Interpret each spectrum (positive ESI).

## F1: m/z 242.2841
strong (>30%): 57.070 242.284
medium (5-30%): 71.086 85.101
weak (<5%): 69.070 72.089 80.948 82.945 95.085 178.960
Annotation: Ion formula C16H36N+; adduct and structure open. Elutes at 311 s.
Peak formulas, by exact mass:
- 242.284 C16H36N+ (precursor)
- 85.101 C6H13+ loss of C10H23N
- 71.086 C5H11+ loss of C11H25N
- 57.070 C4H9+ loss of C12H27N

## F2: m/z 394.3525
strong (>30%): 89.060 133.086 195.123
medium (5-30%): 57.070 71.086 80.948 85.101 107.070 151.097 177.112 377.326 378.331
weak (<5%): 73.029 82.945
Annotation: C21H48NO5+; most likely C21H44O5 as [M+NH4]+. No structure assigned. Likely class: Organooxygen compounds. Elutes at 314 s.
Peak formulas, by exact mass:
- 377.326 C21H45O5+ loss of NH3
- 195.123 C8H19O5+ loss of C13H29N
- 151.097 C6H15O4+
- 107.070 C4H11O3+
- 85.101 C6H13+
- 73.029 C3H5O2+
- 71.086 C5H11+
- 57.070 C4H9+
Chance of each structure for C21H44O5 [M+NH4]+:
- 2-[2-[2-(2-tridecoxyethoxy)ethoxy]ethoxy]ethanol, CCCCCCCCCCCCCOCCOCCOCCOCCO: 0.30
- 2-[2-[2-[2-(11-methyldodecoxy)ethoxy]ethoxy]ethoxy]ethanol, CC(C)CCCCCCCCCCOCCOCCOCCOCCO: 0.05
- not listed: 0.65

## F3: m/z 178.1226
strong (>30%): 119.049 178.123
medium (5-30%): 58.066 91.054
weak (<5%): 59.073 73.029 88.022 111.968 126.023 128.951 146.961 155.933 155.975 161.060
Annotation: Ion formula C11H16NO+; adduct and structure open. Elutes at 314 s.
Peak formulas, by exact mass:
- 178.123 C11H16NO+ (precursor)
- 119.049 C8H7O+ loss of C3H9N
- 91.054 C7H7+ loss of C4H9NO
- 58.066 C3H8N+ loss of C8H8O
Chance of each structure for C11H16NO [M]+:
- (3-formylphenyl)methyl-trimethylazanium, C[N+](C)(C)Cc1cccc(C=O)c1: 0.34
- (2-formylphenyl)methyl-trimethylazanium, C[N+](C)(C)Cc1ccccc1C=O: 0.27
- trimethyl(phenacyl)azanium, C[N+](C)(C)CC(=O)c1ccccc1: 0.16
- (4-formylphenyl)methyl-trimethylazanium, C[N+](C)(C)Cc1ccc(C=O)cc1: 0.04
- not listed: 0.19

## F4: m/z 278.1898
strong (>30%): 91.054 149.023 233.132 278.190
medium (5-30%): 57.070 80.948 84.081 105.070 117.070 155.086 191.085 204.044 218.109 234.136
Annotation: Ion formula C20H24N+; adduct and structure open. Elutes at 316 s.
Peak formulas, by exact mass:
- 278.190 C20H24N+ (precursor)
- 233.132 C18H17+ loss of C2H7N
- 218.109 C17H14+•
- 191.085 C15H11+ loss of C5H13N
- 155.086 C12H11+ loss of C8H13N
- 117.070 C9H9+ loss of C11H15N
- 105.070 C8H9+ loss of C12H15N
- 91.054 C7H7+ loss of C13H17N
- 84.081 C5H10N+ loss of C15H14
- 57.070 C4H9+

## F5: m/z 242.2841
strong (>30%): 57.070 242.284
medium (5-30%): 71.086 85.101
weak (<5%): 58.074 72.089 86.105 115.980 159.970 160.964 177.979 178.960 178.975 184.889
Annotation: Ion formula C16H36N+; adduct and structure open. Possibly formed in the source. Elutes at 322 s.
Peak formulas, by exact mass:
- 242.284 C16H36N+ (precursor)
- 85.101 C6H13+ loss of C10H23N
- 71.086 C5H11+ loss of C11H25N
- 57.070 C4H9+ loss of C12H27N

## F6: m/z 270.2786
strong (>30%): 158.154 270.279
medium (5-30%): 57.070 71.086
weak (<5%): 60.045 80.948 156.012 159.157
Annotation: C17H36NO+; most likely C17H35NO as [M+H]+. No structure assigned. Elutes at 322 s.
Peak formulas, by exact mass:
- 270.279 C17H36NO+ (precursor)
- 158.154 C9H20NO+ loss of C8H16
- 71.086 C5H11+ loss of C12H25NO
- 57.070 C4H9+
Chance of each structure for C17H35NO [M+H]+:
- N,N-bis(2-ethylhexyl)formamide, CCCCC(CC)CN(C=O)CC(CC)CCCC: 0.28
- N,N-dioctylformamide, CCCCCCCCN(C=O)CCCCCCCC: 0.06
- N-octylnonanamide, CCCCCCCCNC(=O)CCCCCCCC: 0.04
- not listed: 0.62

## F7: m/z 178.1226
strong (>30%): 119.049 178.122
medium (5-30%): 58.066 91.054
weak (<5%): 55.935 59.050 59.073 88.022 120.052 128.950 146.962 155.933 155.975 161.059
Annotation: Ion formula C11H16NO+; adduct and structure open. Elutes at 324 s.
Peak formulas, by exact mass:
- 178.122 C11H16NO+ (precursor)
- 119.049 C8H7O+ loss of C3H9N
- 91.054 C7H7+ loss of C4H9NO
- 58.066 C3H8N+ loss of C8H8O
Chance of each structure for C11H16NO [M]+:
- (3-formylphenyl)methyl-trimethylazanium, C[N+](C)(C)Cc1cccc(C=O)c1: 0.34
- (2-formylphenyl)methyl-trimethylazanium, C[N+](C)(C)Cc1ccccc1C=O: 0.27
- trimethyl(phenacyl)azanium, C[N+](C)(C)CC(=O)c1ccccc1: 0.16
- (4-formylphenyl)methyl-trimethylazanium, C[N+](C)(C)Cc1ccc(C=O)cc1: 0.04
- not listed: 0.19

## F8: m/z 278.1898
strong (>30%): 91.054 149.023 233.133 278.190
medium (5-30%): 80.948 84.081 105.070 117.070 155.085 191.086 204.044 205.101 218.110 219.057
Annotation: Ion formula C20H24N+; adduct and structure open. Likely class: Dibenzocycloheptenes. Elutes at 327 s.
Peak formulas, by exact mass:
- 278.190 C20H24N+ (precursor)
- 233.133 C18H17+ loss of C2H7N
- 218.110 C17H14+•
- 205.101 C16H13+ loss of C4H11N
- 191.086 C15H11+ loss of C5H13N
- 155.085 C12H11+ loss of C8H13N
- 117.070 C9H9+ loss of C11H15N
- 105.070 C8H9+ loss of C12H15N
- 91.054 C7H7+ loss of C13H17N
- 84.081 C5H10N+ loss of C15H14

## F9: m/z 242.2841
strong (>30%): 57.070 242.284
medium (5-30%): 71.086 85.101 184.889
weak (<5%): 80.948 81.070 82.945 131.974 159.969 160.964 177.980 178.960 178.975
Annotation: Ion formula C16H36N+; adduct and structure open. Elutes at 332 s.
Peak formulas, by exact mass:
- 242.284 C16H36N+ (precursor)
- 85.101 C6H13+ loss of C10H23N
- 71.086 C5H11+ loss of C11H25N
- 57.070 C4H9+ loss of C12H27N

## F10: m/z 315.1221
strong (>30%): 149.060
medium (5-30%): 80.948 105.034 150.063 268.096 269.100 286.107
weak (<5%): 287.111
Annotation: No annotation. Elutes at 333 s.

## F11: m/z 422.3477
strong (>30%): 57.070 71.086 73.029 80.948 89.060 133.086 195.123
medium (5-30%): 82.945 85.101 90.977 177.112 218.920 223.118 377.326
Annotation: C22H48NO6+; most likely C22H44O6 as [M+NH4]+. No structure assigned. Elutes at 335 s.
Peak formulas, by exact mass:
- 377.326 C21H45O5+ loss of CH3NO
- 223.118 C9H19O6+ loss of C13H29N
- 195.123 C8H19O5+
- 85.101 C6H13+
- 73.029 C3H5O2+
- 71.086 C5H11+
- 57.070 C4H9+

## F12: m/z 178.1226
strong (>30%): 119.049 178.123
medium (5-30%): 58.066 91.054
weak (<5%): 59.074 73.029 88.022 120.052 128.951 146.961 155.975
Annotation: Ion formula C11H16NO+; adduct and structure open. Likely class: Benzene and substituted derivatives. Elutes at 335 s.
Peak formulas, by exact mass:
- 178.123 C11H16NO+ (precursor)
- 119.049 C8H7O+ loss of C3H9N
- 91.054 C7H7+ loss of C4H9NO
- 58.066 C3H8N+ loss of C8H8O
Chance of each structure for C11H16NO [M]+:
- (3-formylphenyl)methyl-trimethylazanium, C[N+](C)(C)Cc1cccc(C=O)c1: 0.34
- (2-formylphenyl)methyl-trimethylazanium, C[N+](C)(C)Cc1ccccc1C=O: 0.27
- trimethyl(phenacyl)azanium, C[N+](C)(C)CC(=O)c1ccccc1: 0.16
- (4-formylphenyl)methyl-trimethylazanium, C[N+](C)(C)Cc1ccc(C=O)cc1: 0.04
- not listed: 0.19

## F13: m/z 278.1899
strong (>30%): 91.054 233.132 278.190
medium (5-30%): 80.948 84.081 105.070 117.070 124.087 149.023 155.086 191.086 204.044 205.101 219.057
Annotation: Ion formula C20H24N+; adduct and structure open. Elutes at 338 s.
Peak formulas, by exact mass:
- 278.190 C20H24N+ (precursor)
- 233.132 C18H17+ loss of C2H7N
- 205.101 C16H13+ loss of C4H11N
- 191.086 C15H11+ loss of C5H13N
- 155.086 C12H11+ loss of C8H13N
- 117.070 C9H9+ loss of C11H15N
- 105.070 C8H9+ loss of C12H15N
- 91.054 C7H7+ loss of C13H17N
- 84.081 C5H10N+ loss of C15H14

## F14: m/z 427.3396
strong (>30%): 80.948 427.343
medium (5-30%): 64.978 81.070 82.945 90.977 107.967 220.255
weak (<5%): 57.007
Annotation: Unknown. Elutes at 342 s.

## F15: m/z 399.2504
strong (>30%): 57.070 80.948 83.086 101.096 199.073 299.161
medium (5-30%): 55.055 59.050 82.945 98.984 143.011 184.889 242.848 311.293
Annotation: Tri(butoxyethyl)phosphate, CCCCOCCOP(=O)(OCCOCCCC)OCCOCCCC or a close isomer (C18H39O7P, [M+H]+). Elutes at 347 s.
Peak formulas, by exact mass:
- 299.161 C12H28O6P+ loss of C6H12O
- 199.073 C6H16O5P+
- 143.011 C2H8O5P+
- 101.096 C6H13O+
- 98.984 H4O4P+
- 83.086 C6H11+
- 59.050 C3H7O+
- 57.070 C4H9+
- 55.055 C4H7+
Chance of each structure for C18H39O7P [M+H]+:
- Tri(butoxyethyl)phosphate, CCCCOCCOP(=O)(OCCOCCCC)OCCOCCCC: 0.48
- not listed: 0.52

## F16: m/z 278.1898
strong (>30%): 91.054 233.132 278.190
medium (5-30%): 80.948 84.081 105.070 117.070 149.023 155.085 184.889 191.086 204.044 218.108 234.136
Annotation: Ion formula C20H24N+; adduct and structure open. Elutes at 349 s.
Peak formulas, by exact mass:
- 278.190 C20H24N+ (precursor)
- 233.132 C18H17+ loss of C2H7N
- 218.108 C17H14+•
- 191.086 C15H11+ loss of C5H13N
- 155.085 C12H11+ loss of C8H13N
- 117.070 C9H9+ loss of C11H15N
- 105.070 C8H9+ loss of C12H15N
- 91.054 C7H7+ loss of C13H17N
- 84.081 C5H10N+ loss of C15H14

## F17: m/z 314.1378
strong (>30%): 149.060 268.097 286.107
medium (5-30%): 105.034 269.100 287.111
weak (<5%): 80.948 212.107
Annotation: Ion formula C18H20NO4+; adduct and structure open. Likely class: Coumarins and derivatives. Elutes at 355 s.
Peak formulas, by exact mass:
- 286.107 C16H16NO4+ loss of C2H4
- 268.097 C16H14NO3+ loss of C2H6O
- 149.060 C9H9O2+ loss of C9H11NO2
- 105.034 C7H5O+

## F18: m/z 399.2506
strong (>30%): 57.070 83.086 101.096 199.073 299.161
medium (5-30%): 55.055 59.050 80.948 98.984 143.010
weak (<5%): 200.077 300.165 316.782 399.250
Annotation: Tri(butoxyethyl)phosphate, CCCCOCCOP(=O)(OCCOCCCC)OCCOCCCC or a close isomer (C18H39O7P, [M+H]+). Elutes at 358 s.
Peak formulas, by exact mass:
- 399.250 C18H40O7P+ (precursor)
- 299.161 C12H28O6P+ loss of C6H12O
- 199.073 C6H16O5P+
- 143.010 C2H8O5P+
- 101.096 C6H13O+
- 98.984 H4O4P+
- 83.086 C6H11+
- 59.050 C3H7O+
- 57.070 C4H9+
- 55.055 C4H7+
Chance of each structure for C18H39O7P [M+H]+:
- Tri(butoxyethyl)phosphate, CCCCOCCOP(=O)(OCCOCCCC)OCCOCCCC: 0.48
- not listed: 0.52

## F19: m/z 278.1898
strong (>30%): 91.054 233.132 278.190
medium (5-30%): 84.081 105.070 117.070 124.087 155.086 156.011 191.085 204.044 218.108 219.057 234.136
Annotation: Ion formula C20H24N+; adduct and structure open. Likely class: Dibenzocycloheptenes. Elutes at 359 s.
Peak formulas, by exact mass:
- 278.190 C20H24N+ (precursor)
- 233.132 C18H17+ loss of C2H7N
- 218.108 C17H14+•
- 191.085 C15H11+ loss of C5H13N
- 155.086 C12H11+ loss of C8H13N
- 117.070 C9H9+ loss of C11H15N
- 105.070 C8H9+ loss of C12H15N
- 91.054 C7H7+ loss of C13H17N
- 84.081 C5H10N+ loss of C15H14

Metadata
Organism: Leptospira
Instrument: Q Exactive
Preparation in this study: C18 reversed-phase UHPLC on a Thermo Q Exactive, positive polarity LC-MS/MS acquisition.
Run type: standard
Method: C18 RP-UHPLC Q Exactive positive mode
Material: standard mix
